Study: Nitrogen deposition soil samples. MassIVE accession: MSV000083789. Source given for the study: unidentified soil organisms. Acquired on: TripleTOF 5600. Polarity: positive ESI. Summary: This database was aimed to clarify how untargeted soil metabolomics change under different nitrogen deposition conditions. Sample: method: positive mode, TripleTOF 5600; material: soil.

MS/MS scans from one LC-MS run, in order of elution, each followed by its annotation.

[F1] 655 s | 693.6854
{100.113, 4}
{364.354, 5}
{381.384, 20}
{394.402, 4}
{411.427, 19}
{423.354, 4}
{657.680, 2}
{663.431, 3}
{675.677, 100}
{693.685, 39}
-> Best ion formula, uncertain: C44H89N2O3+.
Fragment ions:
  m/z 381.384 C24H49N2O+
  m/z 394.402 C26H52NO+
  m/z 411.427 C26H55N2O+
  m/z 675.677 C44H87N2O2+ (loss of H2O)
  m/z 693.685 C44H89N2O3+ precursor

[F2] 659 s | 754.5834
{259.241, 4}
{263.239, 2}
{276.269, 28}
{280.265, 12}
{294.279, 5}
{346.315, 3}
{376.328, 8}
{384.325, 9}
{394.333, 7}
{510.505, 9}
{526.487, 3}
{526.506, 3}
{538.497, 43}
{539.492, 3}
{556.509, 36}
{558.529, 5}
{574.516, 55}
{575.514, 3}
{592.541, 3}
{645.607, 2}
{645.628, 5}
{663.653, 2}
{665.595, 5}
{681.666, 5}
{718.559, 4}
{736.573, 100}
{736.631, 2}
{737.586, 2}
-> [M+H]+ of HexCer 37:3;O3, C43H79NO9.
Fragment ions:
  m/z 259.241 C19H31+
  m/z 276.269 C19H34N+
  m/z 280.265 C18H34NO+
  m/z 294.279 C19H36NO+
  m/z 384.325 C26H42NO+
  m/z 394.333 C24H44NO3+
  m/z 510.505 C36H64N+
  m/z 556.509 C37H66NO2+ (loss of C6H14O7)
  m/z 558.529 C37H68NO2+ (loss of C6H12O7)
  m/z 574.516 C37H68NO3+ (loss of C6H12O6)
  m/z 736.573 C43H78NO8+ (loss of H2O)

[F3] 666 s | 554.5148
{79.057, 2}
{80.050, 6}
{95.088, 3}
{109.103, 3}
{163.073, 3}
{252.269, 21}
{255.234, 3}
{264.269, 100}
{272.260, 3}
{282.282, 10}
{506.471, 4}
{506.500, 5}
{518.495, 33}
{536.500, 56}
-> Ion C34H68NO4+, likely [M+H]+ of C34H67NO4; structure open.
Fragment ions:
  m/z 80.050 C5H6N+
  m/z 252.269 C17H34N+
  m/z 264.269 C18H34N+
  m/z 282.282 C18H36NO+
  m/z 518.495 C34H64NO2+ (loss of 2 H2O)
  m/z 536.500 C34H66NO3+ (loss of H2O)

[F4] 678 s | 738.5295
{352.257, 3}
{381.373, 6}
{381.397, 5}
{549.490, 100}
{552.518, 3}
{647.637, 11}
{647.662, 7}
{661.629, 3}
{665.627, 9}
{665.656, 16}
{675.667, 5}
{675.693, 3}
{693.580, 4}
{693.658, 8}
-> Level 3: PG 32:1 | C38H73O10P | [M+NH4]+.
Fragment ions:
  m/z 381.373 C25H49O2+
  m/z 549.490 C35H65O4+ (loss of C3H12NO6P)

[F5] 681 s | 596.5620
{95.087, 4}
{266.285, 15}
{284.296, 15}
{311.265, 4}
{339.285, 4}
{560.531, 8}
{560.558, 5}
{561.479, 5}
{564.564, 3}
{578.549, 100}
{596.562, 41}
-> Ion C37H74NO4+, likely [M+H]+ of C37H73NO4; structure open. Likely class: Sphingolipids.
Fragment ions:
  m/z 266.285 C18H36N+
  m/z 284.296 C18H38NO+
  m/z 578.549 C37H72NO3+ (loss of H2O)
  m/z 596.562 C37H74NO4+ precursor

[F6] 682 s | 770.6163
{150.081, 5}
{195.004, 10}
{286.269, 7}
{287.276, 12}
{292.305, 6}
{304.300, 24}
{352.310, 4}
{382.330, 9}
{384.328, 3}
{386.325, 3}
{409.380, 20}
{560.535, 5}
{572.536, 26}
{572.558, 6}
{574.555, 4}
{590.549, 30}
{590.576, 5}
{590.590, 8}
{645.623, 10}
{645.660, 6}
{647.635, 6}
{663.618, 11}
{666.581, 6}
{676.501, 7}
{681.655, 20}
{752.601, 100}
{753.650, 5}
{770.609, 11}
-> Ion C44H84NO9+, likely [M+H]+ of C44H83NO9; structure open.
Fragment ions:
  m/z 287.276 C21H35+
  m/z 304.300 C21H38N+
  m/z 382.330 C23H44NO3+
  m/z 409.380 C30H49+
  m/z 572.536 C38H70NO2+ (loss of C6H14O7)
  m/z 572.558 C35H74NO4+ (loss of C9H10O5)
  m/z 590.549 C38H72NO3+ (loss of C6H12O6)
  m/z 590.590 C39H76NO2+ (loss of C5H8O7)
  m/z 645.623 C43H81O3+ (loss of CH3NO6)
  m/z 752.601 C44H82NO8+ (loss of H2O)
  m/z 770.609 C44H84NO9+ precursor

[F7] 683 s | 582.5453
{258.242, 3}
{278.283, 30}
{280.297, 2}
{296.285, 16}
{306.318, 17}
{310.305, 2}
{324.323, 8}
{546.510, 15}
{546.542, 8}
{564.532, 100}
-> Ion C36H72NO4+, likely [M+H]+ of C36H71NO4; structure open.
Fragment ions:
  m/z 278.283 C19H36N+
  m/z 306.318 C21H40N+
  m/z 564.532 C36H70NO3+ (loss of H2O)

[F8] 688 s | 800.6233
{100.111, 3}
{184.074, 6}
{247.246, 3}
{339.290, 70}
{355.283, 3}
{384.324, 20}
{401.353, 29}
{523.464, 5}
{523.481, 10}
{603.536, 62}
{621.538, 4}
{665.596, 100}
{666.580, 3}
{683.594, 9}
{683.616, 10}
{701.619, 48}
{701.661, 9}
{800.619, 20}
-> The ion is best explained as C45H86NO10+.
Fragment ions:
  m/z 339.290 C21H39O3+
  m/z 603.536 C39H71O4+ (loss of C6H15NO6)
  m/z 683.616 C42H83O6+ (loss of C3H3NO4)
  m/z 800.619 C45H86NO10+ precursor

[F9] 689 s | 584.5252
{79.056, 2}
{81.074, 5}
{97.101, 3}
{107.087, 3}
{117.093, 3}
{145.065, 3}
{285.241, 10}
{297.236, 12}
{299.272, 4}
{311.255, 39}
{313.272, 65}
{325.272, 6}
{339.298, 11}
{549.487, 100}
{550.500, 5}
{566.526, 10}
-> Level 3: DG 16:0_16:1 | C35H66O5 | [M+NH4]+.
Fragment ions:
  m/z 285.241 C17H33O3+
  m/z 313.272 C19H37O3+
  m/z 325.272 C20H37O3+
  m/z 549.487 C35H65O4+ (loss of H2O + NH3)

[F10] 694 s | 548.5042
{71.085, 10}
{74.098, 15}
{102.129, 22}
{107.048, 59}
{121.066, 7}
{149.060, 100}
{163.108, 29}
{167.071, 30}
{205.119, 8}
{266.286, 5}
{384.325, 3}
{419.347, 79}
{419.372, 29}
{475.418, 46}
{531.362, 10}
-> Ion formula C35H66NO3+; adduct and structure open.
Fragment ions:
  m/z 71.085 C5H11+
  m/z 107.048 C7H7O+
  m/z 121.066 C8H9O+
  m/z 149.060 C9H9O2+
  m/z 167.071 C9H11O3+
  m/z 266.286 C18H36N+
  m/z 475.418 C31H55O3+ (loss of C4H11N)

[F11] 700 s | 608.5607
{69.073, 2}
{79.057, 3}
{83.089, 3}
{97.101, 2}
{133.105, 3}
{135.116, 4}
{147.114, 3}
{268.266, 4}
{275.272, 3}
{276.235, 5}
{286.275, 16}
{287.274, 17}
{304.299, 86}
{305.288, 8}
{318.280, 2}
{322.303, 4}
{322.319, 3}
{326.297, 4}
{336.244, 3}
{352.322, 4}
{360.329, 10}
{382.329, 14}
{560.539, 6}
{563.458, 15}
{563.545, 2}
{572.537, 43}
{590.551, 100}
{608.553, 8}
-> Ion formula C38H74NO4+; adduct and structure open.
Fragment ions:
  m/z 268.266 C17H34NO+
  m/z 276.235 C18H30NO+
  m/z 286.275 C17H36NO2+
  m/z 287.274 C21H35+
  m/z 304.299 C21H38N+
  m/z 382.329 C23H44NO3+
  m/z 560.539 C37H70NO2+ (loss of CH4O2)
  m/z 572.537 C38H70NO2+ (loss of 2 H2O)
  m/z 590.551 C38H72NO3+ (loss of H2O)

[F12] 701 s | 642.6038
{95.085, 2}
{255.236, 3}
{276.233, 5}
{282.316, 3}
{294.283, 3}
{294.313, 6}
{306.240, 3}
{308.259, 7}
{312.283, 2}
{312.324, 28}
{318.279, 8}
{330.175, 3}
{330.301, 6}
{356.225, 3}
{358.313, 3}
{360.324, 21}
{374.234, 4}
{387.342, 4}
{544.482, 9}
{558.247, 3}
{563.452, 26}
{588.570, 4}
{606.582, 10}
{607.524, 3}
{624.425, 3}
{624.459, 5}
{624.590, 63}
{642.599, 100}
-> [M+H]+ of Cer 39:0;O4, C39H79NO5.
Fragment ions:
  m/z 276.233 C18H30NO+
  m/z 282.316 C19H40N+
  m/z 294.313 C20H40N+
  m/z 308.259 C19H34NO2+
  m/z 312.324 C20H42NO+
  m/z 318.279 C21H36NO+
  m/z 330.301 C19H40NO3+
  m/z 588.570 C39H74NO2+ (loss of 3 H2O)
  m/z 606.582 C39H76NO3+ (loss of 2 H2O)
  m/z 624.590 C39H78NO4+ (loss of H2O)
  m/z 642.599 C39H80NO5+ precursor

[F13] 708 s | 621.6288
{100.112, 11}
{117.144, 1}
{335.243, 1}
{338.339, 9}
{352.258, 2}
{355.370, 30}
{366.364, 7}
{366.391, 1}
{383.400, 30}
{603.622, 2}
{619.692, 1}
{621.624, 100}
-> Ion C40H81N2O2+, likely [M+H]+ of C40H80N2O2; structure open. Likely class: Fatty Acyls.
Fragment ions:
  m/z 100.112 C6H14N+
  m/z 338.339 C22H44NO+
  m/z 355.370 C22H47N2O+
  m/z 383.400 C24H51N2O+
  m/z 603.622 C40H79N2O+ (loss of H2O)
  m/z 621.624 C40H81N2O2+ precursor
Possible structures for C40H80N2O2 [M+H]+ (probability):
  CCCCCCCCCCCCCCCCCC(=O)NCCCCCCNC(=O)CCCCCCCCCCCCCCC (in silico) 0.19
  N-[(5R)-5-(hexadecanoylamino)hexyl]octadecanamide, CCCCCCCCCCCCCCCCCC(=O)NCCCCC(C)NC(=O)CCCCCCCCCCCCCCC 0.07
  N-[(2R)-6-(hexadecanoylamino)hexan-2-yl]octadecanamide, CCCCCCCCCCCCCCCCCC(=O)NC(C)CCCCNC(=O)CCCCCCCCCCCCCCC 0.04
  something else 0.70

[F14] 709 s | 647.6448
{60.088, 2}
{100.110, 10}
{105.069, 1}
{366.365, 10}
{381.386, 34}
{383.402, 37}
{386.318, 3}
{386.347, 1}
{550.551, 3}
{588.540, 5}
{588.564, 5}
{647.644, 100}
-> Ion C42H83N2O2+, likely [M+H]+ of C42H82N2O2; structure open. Likely class: Fatty Acyls.
Fragment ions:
  m/z 381.386 C24H49N2O+
  m/z 383.402 C24H51N2O+
  m/z 550.551 C36H72NO2+ (loss of C6H11N)
  m/z 647.644 C42H83N2O2+ precursor
Possible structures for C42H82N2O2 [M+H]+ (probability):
  CCCCCCCCC=CCCCCCCCC(=O)NCCCCC(C)NC(=O)CCCCCCCCCCCCCCCCC 0.20
  CCCCCCCCC=CCCCCCCCC(=O)NCCCCCCNC(=O)CCCCCCCCCCCCCCCCC (in silico) 0.13
  something else 0.67

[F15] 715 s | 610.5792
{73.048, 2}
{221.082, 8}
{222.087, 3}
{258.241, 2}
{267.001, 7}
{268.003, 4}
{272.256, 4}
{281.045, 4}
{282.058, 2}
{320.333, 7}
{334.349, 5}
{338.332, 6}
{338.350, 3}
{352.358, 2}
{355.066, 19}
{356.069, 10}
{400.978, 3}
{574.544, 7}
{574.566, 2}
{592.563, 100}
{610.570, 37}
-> Ion C38H76NO4+, likely [M+H]+ of C38H75NO4; structure open.
Fragment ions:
  m/z 320.333 C22H42N+
  m/z 334.349 C23H44N+
  m/z 592.563 C38H74NO3+ (loss of H2O)

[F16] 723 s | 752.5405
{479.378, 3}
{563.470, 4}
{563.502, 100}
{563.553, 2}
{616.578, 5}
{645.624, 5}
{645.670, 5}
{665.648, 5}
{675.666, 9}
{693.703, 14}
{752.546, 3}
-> [M+NH4]+ of PG 33:1, C39H75O10P (rule-based lipid annotation).
Fragment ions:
  m/z 563.502 C36H67O4+ (loss of C3H12NO6P)
  m/z 752.546 C39H79NO10P+ precursor

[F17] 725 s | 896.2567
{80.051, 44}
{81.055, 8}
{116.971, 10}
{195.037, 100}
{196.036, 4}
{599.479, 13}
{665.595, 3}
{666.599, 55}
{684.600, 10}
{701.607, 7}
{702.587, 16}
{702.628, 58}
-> Unknown.

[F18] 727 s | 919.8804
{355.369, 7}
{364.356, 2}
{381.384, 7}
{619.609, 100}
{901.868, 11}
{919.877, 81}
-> Not annotated.

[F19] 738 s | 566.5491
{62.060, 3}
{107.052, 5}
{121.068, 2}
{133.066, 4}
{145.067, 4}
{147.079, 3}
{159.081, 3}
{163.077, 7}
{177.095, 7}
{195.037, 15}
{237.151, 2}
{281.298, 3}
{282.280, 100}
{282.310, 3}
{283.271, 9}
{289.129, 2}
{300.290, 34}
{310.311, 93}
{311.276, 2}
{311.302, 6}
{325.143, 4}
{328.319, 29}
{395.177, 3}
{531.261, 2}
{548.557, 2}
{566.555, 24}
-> Ion C36H72NO3+, likely [M+H]+ of C36H71NO3; structure open.
Fragment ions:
  m/z 282.280 C18H36NO+
  m/z 300.290 C18H38NO2+
  m/z 310.311 C20H40NO+
  m/z 328.319 C20H42NO2+
  m/z 566.555 C36H72NO3+ precursor
Possible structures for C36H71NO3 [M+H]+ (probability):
  N-hexadecanoyl-N-(2-hydroxyethyl)octadecanamide, CCCCCCCCCCCCCCCCCC(=O)N(CCO)C(=O)CCCCCCCCCCCCCCC 0.06
  CCCCCCCCCCCCCCCCCC(=O)NCCOC(=O)CCCCCCCCCCCCCCC (in silico) 0.03
  CCCCCCCCCCCCCCCCCC(=O)OCCNC(=O)CCCCCCCCCCCCCCC (in silico) 0.03
  something else 0.88

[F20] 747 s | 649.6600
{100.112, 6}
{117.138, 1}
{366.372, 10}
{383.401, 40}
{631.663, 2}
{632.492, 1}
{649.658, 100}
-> Ion C42H85N2O2+, likely [M+H]+ of C42H84N2O2; structure open. Likely class: Fatty Acyls.
Fragment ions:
  m/z 100.112 C6H14N+
  m/z 366.372 C24H48NO+
  m/z 383.401 C24H51N2O+
  m/z 649.658 C42H85N2O2+ precursor
Possible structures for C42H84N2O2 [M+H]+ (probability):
  N-[6-(octadecanoylamino)hexyl]octadecanamide, CCCCCCCCCCCCCCCCCC(=O)NCCCCCCNC(=O)CCCCCCCCCCCCCCCCC 0.57
  something else 0.43

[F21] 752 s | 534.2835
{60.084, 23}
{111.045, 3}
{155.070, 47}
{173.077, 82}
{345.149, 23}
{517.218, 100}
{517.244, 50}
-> No confident match or formula.

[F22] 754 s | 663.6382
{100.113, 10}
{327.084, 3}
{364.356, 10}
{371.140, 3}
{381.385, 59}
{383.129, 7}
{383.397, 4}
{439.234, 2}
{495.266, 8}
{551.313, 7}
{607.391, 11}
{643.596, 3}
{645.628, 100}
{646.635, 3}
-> Ion C42H83N2O3+, likely [M+H]+ of C42H82N2O3; structure open. Likely class: Fatty Acyls.
Fragment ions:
  m/z 100.113 C6H14N+
  m/z 364.356 C24H46NO+
  m/z 381.385 C24H49N2O+
  m/z 645.628 C42H81N2O2+ (loss of H2O)
Possible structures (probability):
  CCCCCCC(O)CCCCCCCCCCC(=O)NCCCCCCNC(=O)CCCCCCCCCCC(O)CCCCCC as [M+H-H2O]+ 0.06
  CCCCCCCCC=CCCCCCCCC(=O)NCCCCCCNC(=O)CCCCCCCCCCC(O)CCCCCC as [M+H]+ (in silico) 0.06
  something else 0.88

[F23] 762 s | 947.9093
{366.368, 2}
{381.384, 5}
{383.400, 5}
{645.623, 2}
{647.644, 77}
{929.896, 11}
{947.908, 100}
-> Unassigned.

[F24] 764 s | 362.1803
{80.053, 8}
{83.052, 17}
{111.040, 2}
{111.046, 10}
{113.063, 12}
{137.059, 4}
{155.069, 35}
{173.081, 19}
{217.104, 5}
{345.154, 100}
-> Ion C16H28NO8+, likely [M+NH4]+ of C16H24O8; structure open.
Fragment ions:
  m/z 111.046 C6H7O2+
  m/z 137.059 C8H9O2+
  m/z 155.069 C8H11O3+
  m/z 173.081 C8H13O4+ (loss of C8H15NO4)
  m/z 345.154 C16H25O8+ (loss of NH3)
Possible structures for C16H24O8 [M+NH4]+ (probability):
  1,4,11,14-tetraoxacycloicosane-5,10,15,20-tetrone, O=C1CCCCC(=O)OCCOC(=O)CCCCC(=O)OCCO1 0.32
  1,6,11,16-tetraoxacycloicosane-2,5,12,15-tetrone, O=C1CCC(=O)OCCCCOC(=O)CCC(=O)OCCCCO1 0.03
  something else 0.65

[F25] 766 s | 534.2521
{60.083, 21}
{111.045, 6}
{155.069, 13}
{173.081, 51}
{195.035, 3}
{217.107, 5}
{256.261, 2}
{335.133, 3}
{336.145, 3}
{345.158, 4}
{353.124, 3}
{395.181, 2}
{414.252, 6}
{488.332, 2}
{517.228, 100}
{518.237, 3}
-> Ion formula C24H40NO12+; adduct and structure open.
Fragment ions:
  m/z 111.045 C6H7O2+
  m/z 173.081 C8H13O4+
  m/z 217.107 C10H17O5+
  m/z 414.252 C21H36NO7+ (loss of C3H4O5)
  m/z 517.228 C24H37O12+ (loss of NH3)
